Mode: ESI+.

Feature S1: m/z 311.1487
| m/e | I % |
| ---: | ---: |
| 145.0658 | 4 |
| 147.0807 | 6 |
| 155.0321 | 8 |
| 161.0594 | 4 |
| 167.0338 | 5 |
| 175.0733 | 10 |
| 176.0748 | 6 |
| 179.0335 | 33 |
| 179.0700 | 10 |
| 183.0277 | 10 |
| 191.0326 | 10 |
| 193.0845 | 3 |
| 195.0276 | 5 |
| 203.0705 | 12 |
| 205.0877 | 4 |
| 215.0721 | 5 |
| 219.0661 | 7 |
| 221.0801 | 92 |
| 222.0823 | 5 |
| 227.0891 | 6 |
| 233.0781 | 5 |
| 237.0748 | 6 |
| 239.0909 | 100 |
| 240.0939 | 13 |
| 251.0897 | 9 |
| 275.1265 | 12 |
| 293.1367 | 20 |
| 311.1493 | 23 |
Ion formula C16H23O6+; adduct and structure open. Confidence 1.00. RT 392 s.
Assigned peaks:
  147.0807 = C10H11O+
  155.0321 = C7H7O4+
  161.0594 = C10H9O2+
  167.0338 = C8H7O4+
  175.0733 = C11H11O2+
  179.0335 = C9H7O4+
  179.0700 = C10H11O3+
  183.0277 = C8H7O5+
  195.0276 = C9H7O5+
  221.0801 = C12H13O4+ (C4H10O2 lost)
  227.0891 = C11H15O5+ (C5H8O lost)
  233.0781 = C13H13O4+ (C3H10O2 lost)
  237.0748 = C12H13O5+ (C4H10O lost)
  239.0909 = C12H15O5+ (C4H8O lost)
  251.0897 = C13H15O5+ (C3H8O lost)
  275.1265 = C16H19O4+ (2 H2O lost)
  293.1367 = C16H21O5+ (H2O lost)
  311.1493 = C16H23O6+ precursor

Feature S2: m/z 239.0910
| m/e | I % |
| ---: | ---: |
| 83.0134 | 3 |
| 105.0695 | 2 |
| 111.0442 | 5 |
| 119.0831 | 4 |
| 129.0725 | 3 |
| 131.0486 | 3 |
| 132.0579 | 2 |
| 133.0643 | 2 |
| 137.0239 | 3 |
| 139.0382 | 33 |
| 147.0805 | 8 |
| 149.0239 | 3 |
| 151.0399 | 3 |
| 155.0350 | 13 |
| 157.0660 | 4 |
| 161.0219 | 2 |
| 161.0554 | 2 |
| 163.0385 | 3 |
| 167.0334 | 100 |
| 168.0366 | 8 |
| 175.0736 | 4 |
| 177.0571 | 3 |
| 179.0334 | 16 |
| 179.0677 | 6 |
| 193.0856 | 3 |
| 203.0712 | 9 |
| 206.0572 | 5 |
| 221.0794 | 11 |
Ion formula C12H15O5+; adduct and structure open. Confidence 1.00. May be an in-source fragment of S1. RT 393 s.
Assigned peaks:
  111.0442 = C6H7O2+
  139.0382 = C7H7O3+
  147.0805 = C10H11O+ (C2H4O4 lost)
  167.0334 = C8H7O4+ (C4H8O lost)
  179.0334 = C9H7O4+ (C3H8O lost)
  221.0794 = C12H13O4+ (H2O lost)

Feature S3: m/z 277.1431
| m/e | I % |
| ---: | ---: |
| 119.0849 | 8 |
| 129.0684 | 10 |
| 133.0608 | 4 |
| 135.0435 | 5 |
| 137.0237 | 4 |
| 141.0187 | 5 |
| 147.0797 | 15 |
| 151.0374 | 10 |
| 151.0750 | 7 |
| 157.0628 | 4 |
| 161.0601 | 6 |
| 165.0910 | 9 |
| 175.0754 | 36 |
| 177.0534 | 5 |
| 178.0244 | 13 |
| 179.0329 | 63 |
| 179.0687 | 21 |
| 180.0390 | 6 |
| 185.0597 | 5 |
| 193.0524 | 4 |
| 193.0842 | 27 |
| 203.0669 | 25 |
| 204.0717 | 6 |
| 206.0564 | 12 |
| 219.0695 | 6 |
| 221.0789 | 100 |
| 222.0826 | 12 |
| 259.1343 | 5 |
C16H21O4+; most likely C16H20O4 as [M+H]+. No structure assigned. Confidence 0.92. RT 394 s.
Assigned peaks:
  119.0849 = C9H11+
  129.0684 = C10H9+
  135.0435 = C8H7O2+
  137.0237 = C7H5O3+
  141.0187 = C6H5O4+
  147.0797 = C10H11O+
  151.0374 = C8H7O3+
  151.0750 = C9H11O2+
  157.0628 = C11H9O+
  161.0601 = C10H9O2+
  165.0910 = C10H13O2+
  175.0754 = C11H11O2+
  177.0534 = C10H9O3+
  179.0329 = C9H7O4+ (C7H14 lost)
  179.0687 = C10H11O3+ (C6H10O lost)
  193.0842 = C11H13O3+ (C5H8O lost)
  221.0789 = C12H13O4+ (C4H8 lost)

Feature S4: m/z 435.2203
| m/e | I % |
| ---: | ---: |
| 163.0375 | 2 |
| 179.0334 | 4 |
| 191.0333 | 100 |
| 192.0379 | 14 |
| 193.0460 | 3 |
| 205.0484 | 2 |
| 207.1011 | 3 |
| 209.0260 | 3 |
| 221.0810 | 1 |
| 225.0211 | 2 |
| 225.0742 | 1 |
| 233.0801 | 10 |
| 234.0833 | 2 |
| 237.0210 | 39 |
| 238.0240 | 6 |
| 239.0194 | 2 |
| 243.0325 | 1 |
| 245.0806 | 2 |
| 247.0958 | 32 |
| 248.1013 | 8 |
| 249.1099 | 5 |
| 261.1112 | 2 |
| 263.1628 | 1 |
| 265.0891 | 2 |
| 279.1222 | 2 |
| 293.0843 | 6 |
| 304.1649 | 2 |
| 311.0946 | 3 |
Unassigned. RT 395 s.

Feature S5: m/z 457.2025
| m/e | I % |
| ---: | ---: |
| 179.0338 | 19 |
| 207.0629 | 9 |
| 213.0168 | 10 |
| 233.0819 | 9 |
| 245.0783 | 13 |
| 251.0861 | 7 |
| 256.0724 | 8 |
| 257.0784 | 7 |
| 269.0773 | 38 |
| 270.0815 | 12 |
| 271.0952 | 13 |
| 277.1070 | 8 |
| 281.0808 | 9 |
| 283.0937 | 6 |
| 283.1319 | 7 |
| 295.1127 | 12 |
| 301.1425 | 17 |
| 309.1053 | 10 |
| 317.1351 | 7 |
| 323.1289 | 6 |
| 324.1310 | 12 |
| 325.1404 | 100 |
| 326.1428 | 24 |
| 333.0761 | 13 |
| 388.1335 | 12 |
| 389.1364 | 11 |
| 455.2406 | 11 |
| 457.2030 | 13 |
Not annotated. RT 396 s.

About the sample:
Source given for the study: food metagenome
MS platform: maXis
Sample: setting: solid material, frozen; material: Grain_mixtures_zoo_foods_other_plant; method: C18 reverse phase UHPLC, ESI positive, Bruker maXis impact HD; extract: ethanol-water (19:1); food category: food_source_plant
Project: GFOP - Food - Beverage - Data set 1
